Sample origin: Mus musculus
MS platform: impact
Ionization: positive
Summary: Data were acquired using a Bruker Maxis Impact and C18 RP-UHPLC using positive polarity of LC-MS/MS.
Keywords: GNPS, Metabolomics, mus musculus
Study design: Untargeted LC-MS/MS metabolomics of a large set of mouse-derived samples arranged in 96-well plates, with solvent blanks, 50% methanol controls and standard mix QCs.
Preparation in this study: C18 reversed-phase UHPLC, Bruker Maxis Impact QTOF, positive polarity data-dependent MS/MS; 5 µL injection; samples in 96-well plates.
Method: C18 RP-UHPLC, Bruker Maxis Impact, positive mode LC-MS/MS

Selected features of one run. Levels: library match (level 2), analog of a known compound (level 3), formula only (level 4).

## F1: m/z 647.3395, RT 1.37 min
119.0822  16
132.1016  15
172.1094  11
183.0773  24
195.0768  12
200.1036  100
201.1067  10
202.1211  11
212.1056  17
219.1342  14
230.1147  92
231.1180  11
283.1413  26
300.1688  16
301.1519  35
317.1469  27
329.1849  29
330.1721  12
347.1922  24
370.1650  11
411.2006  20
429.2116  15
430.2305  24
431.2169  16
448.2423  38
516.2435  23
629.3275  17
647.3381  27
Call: Main product ions: 629.3275 C26H45N8O10+, 300.1688 C17H22N3O2+, 212.1056 C14H14NO+. Ion C26H47N8O11+, likely [M+H]+ of C26H46N8O11; structure open. Likely class: Carboxylic acids and derivatives.
Chance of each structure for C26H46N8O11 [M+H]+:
- CC(C)CC(NC(=O)C(CO)NC(=O)C(CCC(N)=O)NC(=O)C(NC(=O)C(CCC(N)=O)NC(=O)C(C)N)C(C)O)C(=O)O (in silico), p=19%
- none of these, p=81%

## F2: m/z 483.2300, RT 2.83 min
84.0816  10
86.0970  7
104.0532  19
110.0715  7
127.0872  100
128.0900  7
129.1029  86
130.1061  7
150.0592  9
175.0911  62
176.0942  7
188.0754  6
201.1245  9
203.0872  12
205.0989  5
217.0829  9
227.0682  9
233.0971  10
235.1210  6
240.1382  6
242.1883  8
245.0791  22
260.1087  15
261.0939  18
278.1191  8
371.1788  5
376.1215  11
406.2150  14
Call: Fragment formulas: 406.2150 C19H29FN7S+, 127.0872 C6H11N2O+, 104.0532 C4H10NS+. Formula only (level 4): C20H31FN8O3S, [M+H]+.

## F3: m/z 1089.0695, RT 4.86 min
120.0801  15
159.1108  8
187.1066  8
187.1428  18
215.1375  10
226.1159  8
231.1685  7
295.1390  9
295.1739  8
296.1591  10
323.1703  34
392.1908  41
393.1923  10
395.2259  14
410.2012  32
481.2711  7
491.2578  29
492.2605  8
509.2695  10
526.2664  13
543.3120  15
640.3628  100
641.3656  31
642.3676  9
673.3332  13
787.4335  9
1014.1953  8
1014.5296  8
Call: Not annotated.

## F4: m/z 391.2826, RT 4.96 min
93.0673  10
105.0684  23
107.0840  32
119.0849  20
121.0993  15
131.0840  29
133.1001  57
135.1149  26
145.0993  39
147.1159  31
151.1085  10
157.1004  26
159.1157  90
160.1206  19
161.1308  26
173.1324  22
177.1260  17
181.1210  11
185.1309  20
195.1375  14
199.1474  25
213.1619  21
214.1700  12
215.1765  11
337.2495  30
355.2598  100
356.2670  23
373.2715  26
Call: Ion C24H39O4+, likely [M+H]+ of C24H38O4; structure open.
Chance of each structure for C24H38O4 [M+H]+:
- CC(CCC(=O)O)C1CCC2C3CC(=O)C4CC(O)CCC4(C)C3CCC12C, p=9%
- 3beta,7beta-Dihydroxychol-5-en-24-oic Acid, CC(CCC(=O)O)C1CCC2C3C(O)C=C4CC(O)CCC4(C)C3CCC12C, p=5%
- none of these, p=86%

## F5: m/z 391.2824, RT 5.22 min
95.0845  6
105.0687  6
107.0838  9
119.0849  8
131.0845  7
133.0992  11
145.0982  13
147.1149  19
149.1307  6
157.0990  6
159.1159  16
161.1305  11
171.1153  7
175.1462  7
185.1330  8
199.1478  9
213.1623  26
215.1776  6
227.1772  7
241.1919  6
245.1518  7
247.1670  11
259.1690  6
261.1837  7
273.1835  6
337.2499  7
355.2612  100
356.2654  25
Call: Level 2: cholic acid | C24H40O5 | [M+H-H2O]+ | CC(CCC(=O)O)C1CCC2C3C(O)CC4CC(O)CCC4(C)C3CC(O)C12C Alternative with the same formula: Cygnocholic acid (CC(CCC(=O)O)C1CC(O)C2C3C(O)CC4CC(O)CCC4(C)C3CCC12C).
